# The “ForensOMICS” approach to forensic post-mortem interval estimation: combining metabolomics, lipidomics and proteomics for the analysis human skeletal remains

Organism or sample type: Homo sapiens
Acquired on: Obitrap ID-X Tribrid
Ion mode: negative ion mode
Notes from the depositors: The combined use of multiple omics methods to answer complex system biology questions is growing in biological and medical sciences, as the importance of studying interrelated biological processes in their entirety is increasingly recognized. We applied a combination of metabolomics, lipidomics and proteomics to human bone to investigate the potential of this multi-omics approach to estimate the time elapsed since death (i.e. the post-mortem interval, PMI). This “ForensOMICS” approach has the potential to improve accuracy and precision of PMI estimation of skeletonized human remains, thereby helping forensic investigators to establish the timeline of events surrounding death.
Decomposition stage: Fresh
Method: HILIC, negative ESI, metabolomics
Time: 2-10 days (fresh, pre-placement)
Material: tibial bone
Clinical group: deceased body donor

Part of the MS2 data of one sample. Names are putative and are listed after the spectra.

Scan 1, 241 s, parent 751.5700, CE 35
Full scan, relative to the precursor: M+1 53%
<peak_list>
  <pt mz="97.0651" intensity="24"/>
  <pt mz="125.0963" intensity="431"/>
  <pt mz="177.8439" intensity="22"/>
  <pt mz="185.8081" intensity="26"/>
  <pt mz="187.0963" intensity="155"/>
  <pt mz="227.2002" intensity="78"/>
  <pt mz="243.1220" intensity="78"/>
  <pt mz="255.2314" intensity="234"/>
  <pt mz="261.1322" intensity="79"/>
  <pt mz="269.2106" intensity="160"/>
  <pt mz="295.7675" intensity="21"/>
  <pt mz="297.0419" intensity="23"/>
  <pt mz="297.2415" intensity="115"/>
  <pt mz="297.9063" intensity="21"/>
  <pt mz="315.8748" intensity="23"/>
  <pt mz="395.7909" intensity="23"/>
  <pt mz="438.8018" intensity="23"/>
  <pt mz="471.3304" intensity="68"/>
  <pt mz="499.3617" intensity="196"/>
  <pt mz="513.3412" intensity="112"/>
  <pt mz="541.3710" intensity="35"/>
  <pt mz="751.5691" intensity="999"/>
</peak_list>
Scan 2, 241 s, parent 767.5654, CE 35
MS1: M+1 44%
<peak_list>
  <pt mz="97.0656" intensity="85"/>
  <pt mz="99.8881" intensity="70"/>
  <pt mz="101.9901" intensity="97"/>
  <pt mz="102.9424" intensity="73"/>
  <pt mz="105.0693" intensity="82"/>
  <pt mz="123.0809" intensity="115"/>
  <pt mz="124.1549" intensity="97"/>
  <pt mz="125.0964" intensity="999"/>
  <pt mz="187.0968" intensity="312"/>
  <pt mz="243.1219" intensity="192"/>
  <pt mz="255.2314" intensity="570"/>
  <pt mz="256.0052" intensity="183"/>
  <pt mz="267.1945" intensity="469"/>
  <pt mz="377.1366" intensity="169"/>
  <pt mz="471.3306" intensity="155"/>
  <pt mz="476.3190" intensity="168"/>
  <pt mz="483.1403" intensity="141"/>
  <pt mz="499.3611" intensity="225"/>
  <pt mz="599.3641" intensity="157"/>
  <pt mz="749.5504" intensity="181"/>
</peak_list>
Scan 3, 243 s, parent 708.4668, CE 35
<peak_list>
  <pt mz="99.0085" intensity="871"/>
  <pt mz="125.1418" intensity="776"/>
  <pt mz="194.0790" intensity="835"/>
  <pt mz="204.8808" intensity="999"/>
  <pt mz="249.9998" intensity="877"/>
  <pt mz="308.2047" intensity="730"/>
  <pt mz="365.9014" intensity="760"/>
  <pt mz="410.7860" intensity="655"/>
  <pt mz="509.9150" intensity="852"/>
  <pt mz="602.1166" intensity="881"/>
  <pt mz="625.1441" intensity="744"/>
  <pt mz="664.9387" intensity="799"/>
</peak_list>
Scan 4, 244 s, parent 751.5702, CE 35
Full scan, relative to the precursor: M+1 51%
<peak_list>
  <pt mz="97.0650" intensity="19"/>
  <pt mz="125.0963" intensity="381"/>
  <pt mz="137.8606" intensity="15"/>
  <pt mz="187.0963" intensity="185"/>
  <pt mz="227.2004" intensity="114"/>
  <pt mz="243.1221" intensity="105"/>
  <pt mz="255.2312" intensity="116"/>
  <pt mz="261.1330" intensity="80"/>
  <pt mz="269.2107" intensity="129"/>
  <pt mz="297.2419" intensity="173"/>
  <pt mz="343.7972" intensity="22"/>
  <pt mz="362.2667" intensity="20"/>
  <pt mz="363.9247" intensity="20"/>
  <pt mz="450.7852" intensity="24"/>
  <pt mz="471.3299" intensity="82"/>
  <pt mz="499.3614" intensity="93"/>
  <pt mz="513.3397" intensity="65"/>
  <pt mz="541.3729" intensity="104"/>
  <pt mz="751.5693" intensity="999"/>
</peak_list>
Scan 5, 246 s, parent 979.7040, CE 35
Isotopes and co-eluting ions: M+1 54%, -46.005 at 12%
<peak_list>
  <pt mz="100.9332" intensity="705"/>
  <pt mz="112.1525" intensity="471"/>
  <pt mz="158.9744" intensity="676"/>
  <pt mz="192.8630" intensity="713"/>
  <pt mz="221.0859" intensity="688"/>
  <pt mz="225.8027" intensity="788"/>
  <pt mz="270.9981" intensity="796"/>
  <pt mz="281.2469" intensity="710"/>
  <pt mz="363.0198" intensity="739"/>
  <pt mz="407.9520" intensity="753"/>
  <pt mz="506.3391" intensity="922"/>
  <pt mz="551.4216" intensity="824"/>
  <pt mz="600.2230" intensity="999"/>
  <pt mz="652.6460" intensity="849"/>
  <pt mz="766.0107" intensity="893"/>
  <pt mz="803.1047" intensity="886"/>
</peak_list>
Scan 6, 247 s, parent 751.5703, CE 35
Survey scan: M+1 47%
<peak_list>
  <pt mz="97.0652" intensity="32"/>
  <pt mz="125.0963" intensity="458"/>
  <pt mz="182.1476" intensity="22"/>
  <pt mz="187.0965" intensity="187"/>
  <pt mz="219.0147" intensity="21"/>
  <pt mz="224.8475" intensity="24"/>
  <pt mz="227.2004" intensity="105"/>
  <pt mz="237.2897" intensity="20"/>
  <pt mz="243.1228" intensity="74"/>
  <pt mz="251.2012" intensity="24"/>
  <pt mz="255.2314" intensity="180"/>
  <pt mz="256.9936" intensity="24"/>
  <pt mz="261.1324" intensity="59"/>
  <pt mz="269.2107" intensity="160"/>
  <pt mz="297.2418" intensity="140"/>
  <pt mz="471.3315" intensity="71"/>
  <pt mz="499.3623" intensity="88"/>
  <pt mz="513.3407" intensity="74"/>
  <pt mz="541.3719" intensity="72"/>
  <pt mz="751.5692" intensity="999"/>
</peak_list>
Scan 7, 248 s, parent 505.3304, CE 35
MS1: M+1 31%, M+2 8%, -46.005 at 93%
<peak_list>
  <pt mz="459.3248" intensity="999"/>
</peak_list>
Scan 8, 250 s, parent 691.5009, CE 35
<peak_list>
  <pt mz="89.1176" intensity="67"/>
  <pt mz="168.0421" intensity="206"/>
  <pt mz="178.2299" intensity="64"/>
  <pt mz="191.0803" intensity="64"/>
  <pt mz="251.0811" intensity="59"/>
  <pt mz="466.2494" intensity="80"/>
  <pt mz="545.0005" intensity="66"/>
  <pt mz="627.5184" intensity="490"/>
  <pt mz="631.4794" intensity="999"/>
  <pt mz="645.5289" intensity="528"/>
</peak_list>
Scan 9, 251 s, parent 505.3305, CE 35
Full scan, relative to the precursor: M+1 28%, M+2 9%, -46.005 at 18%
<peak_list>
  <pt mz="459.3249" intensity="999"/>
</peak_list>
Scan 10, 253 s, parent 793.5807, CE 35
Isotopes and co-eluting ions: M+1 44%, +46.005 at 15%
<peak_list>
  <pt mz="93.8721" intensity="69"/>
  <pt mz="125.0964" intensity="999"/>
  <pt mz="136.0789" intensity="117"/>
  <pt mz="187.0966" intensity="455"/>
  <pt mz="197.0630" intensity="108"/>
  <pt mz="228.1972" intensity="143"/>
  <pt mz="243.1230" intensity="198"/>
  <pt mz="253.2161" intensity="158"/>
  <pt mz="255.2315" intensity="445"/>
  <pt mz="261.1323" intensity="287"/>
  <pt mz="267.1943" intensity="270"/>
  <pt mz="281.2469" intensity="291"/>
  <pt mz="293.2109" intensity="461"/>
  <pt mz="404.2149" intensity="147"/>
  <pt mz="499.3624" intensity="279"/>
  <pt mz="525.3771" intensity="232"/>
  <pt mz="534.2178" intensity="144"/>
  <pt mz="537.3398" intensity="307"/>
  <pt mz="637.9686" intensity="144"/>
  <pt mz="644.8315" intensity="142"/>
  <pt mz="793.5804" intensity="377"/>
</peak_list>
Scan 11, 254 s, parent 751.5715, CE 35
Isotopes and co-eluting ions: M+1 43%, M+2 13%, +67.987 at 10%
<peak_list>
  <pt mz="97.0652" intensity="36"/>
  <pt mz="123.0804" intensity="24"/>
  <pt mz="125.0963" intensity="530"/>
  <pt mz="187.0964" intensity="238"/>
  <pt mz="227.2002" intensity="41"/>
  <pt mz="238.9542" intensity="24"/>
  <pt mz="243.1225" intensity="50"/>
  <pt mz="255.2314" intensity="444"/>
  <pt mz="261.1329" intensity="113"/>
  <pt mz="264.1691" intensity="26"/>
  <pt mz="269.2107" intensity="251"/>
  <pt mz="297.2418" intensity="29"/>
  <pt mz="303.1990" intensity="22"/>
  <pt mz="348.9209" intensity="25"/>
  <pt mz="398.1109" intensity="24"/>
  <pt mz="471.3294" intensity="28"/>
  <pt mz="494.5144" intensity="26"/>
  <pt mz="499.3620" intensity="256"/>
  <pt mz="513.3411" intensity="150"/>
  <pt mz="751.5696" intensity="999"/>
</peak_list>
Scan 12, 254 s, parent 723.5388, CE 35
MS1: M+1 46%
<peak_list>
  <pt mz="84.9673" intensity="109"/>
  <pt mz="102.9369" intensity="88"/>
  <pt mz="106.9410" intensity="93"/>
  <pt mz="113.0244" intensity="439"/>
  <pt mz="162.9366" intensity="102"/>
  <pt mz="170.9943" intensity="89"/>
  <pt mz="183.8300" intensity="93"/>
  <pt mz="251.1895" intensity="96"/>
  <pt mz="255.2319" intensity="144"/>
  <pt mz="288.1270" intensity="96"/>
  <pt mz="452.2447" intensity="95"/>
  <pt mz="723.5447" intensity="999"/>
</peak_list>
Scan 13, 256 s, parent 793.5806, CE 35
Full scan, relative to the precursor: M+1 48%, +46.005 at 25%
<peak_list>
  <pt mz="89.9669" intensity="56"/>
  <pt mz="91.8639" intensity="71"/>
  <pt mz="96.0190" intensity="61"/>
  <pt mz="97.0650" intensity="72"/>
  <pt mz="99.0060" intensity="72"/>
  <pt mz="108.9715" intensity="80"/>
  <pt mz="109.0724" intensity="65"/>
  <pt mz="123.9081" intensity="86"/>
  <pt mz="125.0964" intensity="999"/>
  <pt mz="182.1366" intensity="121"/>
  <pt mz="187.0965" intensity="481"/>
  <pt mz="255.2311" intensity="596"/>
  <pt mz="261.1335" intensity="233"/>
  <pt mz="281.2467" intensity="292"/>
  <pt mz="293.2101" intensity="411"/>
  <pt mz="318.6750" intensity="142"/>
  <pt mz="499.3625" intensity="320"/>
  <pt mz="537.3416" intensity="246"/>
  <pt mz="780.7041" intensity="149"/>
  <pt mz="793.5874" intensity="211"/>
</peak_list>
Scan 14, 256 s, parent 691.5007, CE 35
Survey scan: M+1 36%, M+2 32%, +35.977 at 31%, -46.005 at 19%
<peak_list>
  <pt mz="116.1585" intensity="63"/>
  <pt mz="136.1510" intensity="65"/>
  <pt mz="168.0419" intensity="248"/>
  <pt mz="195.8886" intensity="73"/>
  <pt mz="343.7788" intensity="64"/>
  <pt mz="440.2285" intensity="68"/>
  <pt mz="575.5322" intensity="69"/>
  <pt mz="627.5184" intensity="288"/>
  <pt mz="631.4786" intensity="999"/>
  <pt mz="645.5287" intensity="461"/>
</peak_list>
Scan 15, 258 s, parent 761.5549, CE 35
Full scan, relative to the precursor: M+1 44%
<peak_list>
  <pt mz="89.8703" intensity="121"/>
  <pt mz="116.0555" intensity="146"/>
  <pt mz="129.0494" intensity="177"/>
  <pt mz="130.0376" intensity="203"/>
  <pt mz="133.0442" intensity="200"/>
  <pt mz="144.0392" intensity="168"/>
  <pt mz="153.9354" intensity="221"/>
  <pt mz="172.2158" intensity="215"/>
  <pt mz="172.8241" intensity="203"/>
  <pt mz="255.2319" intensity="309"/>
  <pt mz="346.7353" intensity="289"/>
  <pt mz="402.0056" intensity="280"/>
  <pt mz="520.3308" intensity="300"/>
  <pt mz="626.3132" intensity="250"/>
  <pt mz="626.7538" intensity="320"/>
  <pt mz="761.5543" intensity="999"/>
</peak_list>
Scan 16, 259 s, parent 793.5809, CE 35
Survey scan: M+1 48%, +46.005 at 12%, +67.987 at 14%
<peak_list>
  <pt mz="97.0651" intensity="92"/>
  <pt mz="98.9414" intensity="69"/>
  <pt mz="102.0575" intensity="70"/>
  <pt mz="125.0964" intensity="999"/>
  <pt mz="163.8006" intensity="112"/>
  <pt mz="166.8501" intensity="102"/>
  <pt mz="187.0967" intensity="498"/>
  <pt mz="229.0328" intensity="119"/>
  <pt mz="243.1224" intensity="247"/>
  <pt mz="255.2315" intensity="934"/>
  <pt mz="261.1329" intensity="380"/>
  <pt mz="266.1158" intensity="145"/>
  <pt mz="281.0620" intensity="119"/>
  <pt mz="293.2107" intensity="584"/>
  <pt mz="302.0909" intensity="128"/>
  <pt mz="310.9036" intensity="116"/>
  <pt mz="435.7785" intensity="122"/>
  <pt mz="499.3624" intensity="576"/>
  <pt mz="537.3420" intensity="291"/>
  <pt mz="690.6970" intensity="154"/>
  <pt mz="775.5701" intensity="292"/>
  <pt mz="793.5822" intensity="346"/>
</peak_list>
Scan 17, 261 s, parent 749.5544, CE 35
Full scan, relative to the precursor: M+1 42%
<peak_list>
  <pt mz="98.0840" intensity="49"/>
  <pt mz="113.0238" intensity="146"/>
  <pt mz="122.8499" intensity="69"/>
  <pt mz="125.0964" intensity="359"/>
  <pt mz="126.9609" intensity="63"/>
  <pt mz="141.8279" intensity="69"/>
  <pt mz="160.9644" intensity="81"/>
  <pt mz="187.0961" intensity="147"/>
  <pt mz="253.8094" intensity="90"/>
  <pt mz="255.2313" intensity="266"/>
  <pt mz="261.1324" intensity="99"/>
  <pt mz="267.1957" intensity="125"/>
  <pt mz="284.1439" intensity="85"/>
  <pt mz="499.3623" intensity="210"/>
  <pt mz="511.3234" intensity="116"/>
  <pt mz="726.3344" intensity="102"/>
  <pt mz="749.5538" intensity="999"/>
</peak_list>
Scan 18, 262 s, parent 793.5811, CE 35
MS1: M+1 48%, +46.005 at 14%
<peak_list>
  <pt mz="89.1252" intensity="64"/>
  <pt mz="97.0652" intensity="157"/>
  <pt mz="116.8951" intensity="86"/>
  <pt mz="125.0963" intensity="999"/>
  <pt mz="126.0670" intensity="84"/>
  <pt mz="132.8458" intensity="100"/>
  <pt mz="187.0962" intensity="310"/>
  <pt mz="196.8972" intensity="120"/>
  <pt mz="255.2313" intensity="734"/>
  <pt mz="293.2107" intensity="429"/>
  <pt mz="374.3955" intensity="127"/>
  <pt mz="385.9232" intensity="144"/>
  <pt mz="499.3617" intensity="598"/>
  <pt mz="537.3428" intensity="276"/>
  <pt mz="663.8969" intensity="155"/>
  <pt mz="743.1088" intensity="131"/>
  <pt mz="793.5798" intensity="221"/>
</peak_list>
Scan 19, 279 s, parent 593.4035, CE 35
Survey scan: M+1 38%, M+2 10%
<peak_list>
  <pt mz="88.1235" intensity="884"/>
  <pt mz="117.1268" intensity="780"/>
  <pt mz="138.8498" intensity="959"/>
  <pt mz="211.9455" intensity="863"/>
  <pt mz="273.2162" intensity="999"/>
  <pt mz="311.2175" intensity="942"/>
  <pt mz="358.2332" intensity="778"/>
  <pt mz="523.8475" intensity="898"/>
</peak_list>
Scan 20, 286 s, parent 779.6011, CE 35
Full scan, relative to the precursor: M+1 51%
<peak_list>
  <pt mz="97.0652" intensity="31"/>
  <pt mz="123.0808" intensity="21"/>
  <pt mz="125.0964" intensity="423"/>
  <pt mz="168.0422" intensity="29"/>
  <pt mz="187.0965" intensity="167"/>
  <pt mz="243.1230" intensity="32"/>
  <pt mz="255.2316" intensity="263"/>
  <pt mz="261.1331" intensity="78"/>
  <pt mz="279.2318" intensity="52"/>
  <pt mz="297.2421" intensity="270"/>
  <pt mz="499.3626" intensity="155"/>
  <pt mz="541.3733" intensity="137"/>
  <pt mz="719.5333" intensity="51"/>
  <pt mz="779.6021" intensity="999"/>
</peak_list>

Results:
1 (751.5700): Composition C44H79O9-; not identified further.
Peaks: 97.0651: C6H9O-; 125.0963: C8H13O-; 187.0963: C9H15O4-; 227.2002: C14H27O2-; 243.1220: C12H19O5-; 255.2314: C16H31O2-; 261.1322: C12H21O6-; 269.2106: C16H29O3-; 297.2415: C18H33O3-; 471.3304: C26H47O7-; 499.3617: C28H51O7-; 513.3412: C28H49O8-; 541.3710: C30H53O8-; 751.5691: C44H79O9- precursor
2 (767.5654): Composition C44H79O10-; not identified further. Confidence 0.99.
Peaks: 97.0656: C6H9O-; 123.0809: C8H11O-; 125.0964: C8H13O-; 187.0968: C9H15O4-; 243.1219: C12H19O5-; 255.2314: C16H31O2-; 267.1945: C16H27O3-; 471.3306: C26H47O7-; 499.3611: C28H51O7-
3 (708.4668): No annotation.
4 (751.5702): Composition C44H79O9-; not identified further. Confidence 0.98.
Peaks: 97.0650: C6H9O-; 125.0963: C8H13O-; 187.0963: C9H15O4-; 227.2004: C14H27O2-; 243.1221: C12H19O5-; 255.2312: C16H31O2-; 261.1330: C12H21O6-; 269.2107: C16H29O3-; 297.2419: C18H33O3-; 471.3299: C26H47O7-; 499.3614: C28H51O7-; 513.3397: C28H49O8-; 541.3729: C30H53O8-; 751.5693: C44H79O9- precursor
5 (979.7040): Not annotated.
6 (751.5703): Composition C44H79O9-; not identified further. Confidence 0.98.
Peaks: 97.0652: C6H9O-; 125.0963: C8H13O-; 187.0965: C9H15O4-; 227.2004: C14H27O2-; 243.1228: C12H19O5-; 251.2012: C16H27O2-; 255.2314: C16H31O2-; 261.1324: C12H21O6-; 269.2107: C16H29O3-; 297.2418: C18H33O3-; 471.3315: C26H47O7-; 499.3623: C28H51O7-; 513.3407: C28H49O8-; 541.3719: C30H53O8-; 751.5692: C44H79O9- precursor
7 (505.3304): Composition C33H45O4-; not identified further.
Peaks: 459.3248: C32H43O2- (CH2O2 lost)
8 (691.5009): Composition C36H72N2O8P-; not identified further. Likely class: Sphingolipids.
Peaks: 168.0421: C4H11NO4P-; 631.4794: C34H68N2O6P- (C2H4O2 lost)
9 (505.3305): Composition C33H45O4-; not identified further. Confidence 0.90.
Peaks: 459.3249: C32H43O2- (CH2O2 lost)
10 (793.5807): Composition C46H81O10-; not identified further.
Peaks: 125.0964: C8H13O-; 187.0966: C9H15O4-; 243.1230: C12H19O5-; 253.2161: C16H29O2-; 255.2315: C16H31O2-; 261.1323: C12H21O6-; 267.1943: C16H27O3-; 281.2469: C18H33O2-; 293.2109: C18H29O3-; 499.3624: C28H51O7-; 525.3771: C30H53O7-; 537.3398: C30H49O8-; 793.5804: C46H81O10- precursor
11 (751.5715): Likely formula C44H80O9 ([M-H]-, ion C44H79O9-). Confidence 0.94.
Peaks: 97.0652: C6H9O-; 123.0804: C8H11O-; 125.0963: C8H13O-; 187.0964: C9H15O4-; 227.2002: C14H27O2-; 243.1225: C12H19O5-; 255.2314: C16H31O2-; 261.1329: C12H21O6-; 269.2107: C16H29O3-; 297.2418: C18H33O3-; 471.3294: C26H47O7-; 499.3620: C28H51O7-; 513.3411: C28H49O8-; 751.5696: C44H79O9- precursor
12 (723.5388): Not annotated.
13 (793.5806): Composition C46H81O10-; not identified further. Likely class: Glycerolipids.
Peaks: 97.0650: C6H9O-; 125.0964: C8H13O-; 187.0965: C9H15O4-; 255.2311: C16H31O2-; 261.1335: C12H21O6-; 281.2467: C18H33O2-; 293.2101: C18H29O3-; 499.3625: C28H51O7-; 537.3416: C30H49O8-; 793.5874: C46H81O10- precursor
14 (691.5007): SM 30:1;O2, C35H71N2O6P, [M+HCOO]-; sphingomyelin by its class-specific fragments. Only the total of carbons and double bonds is known.
Peaks: 168.0419: C4H11NO4P-; 575.5322: C33H71N2O5- (C3HO3P lost); 631.4786: C34H68N2O6P- (C2H4O2 lost)
15 (761.5549): Not annotated.
16 (793.5809): Composition C46H81O10-; not identified further. Likely class: Glycerolipids.
Peaks: 97.0651: C6H9O-; 125.0964: C8H13O-; 187.0967: C9H15O4-; 243.1224: C12H19O5-; 255.2315: C16H31O2-; 261.1329: C12H21O6-; 293.2107: C18H29O3-; 499.3624: C28H51O7-; 537.3420: C30H49O8-; 775.5701: C46H79O9- (H2O lost); 793.5822: C46H81O10- precursor
17 (749.5544): Tentative composition C44H77O9-. Another ion of the same compound would help confirm this. Confidence 0.56.
Peaks: 113.0238: C5H5O3-; 125.0964: C8H13O-; 187.0961: C9H15O4-; 255.2313: C16H31O2-; 261.1324: C12H21O6-; 267.1957: C16H27O3-; 499.3623: C28H51O7-; 511.3234: C28H47O8-; 749.5538: C44H77O9- precursor
18 (793.5811): Composition C46H81O10-; not identified further. Likely class: Glycerolipids. Confidence 0.96.
Peaks: 97.0652: C6H9O-; 125.0963: C8H13O-; 187.0962: C9H15O4-; 255.2313: C16H31O2-; 293.2107: C18H29O3-; 499.3617: C28H51O7-; 793.5798: C46H81O10- precursor
19 (593.4035): Unknown.
20 (779.6011): Likely formula C46H84O9 ([M-H]-, ion C46H83O9-). Confidence 0.98.
Peaks: 97.0652: C6H9O-; 123.0808: C8H11O-; 125.0964: C8H13O-; 187.0965: C9H15O4-; 243.1230: C12H19O5-; 255.2316: C16H31O2-; 261.1331: C12H21O6-; 279.2318: C18H31O2-; 297.2421: C18H33O3-; 499.3626: C28H51O7-; 541.3733: C30H53O8-; 779.6021: C46H83O9- precursor
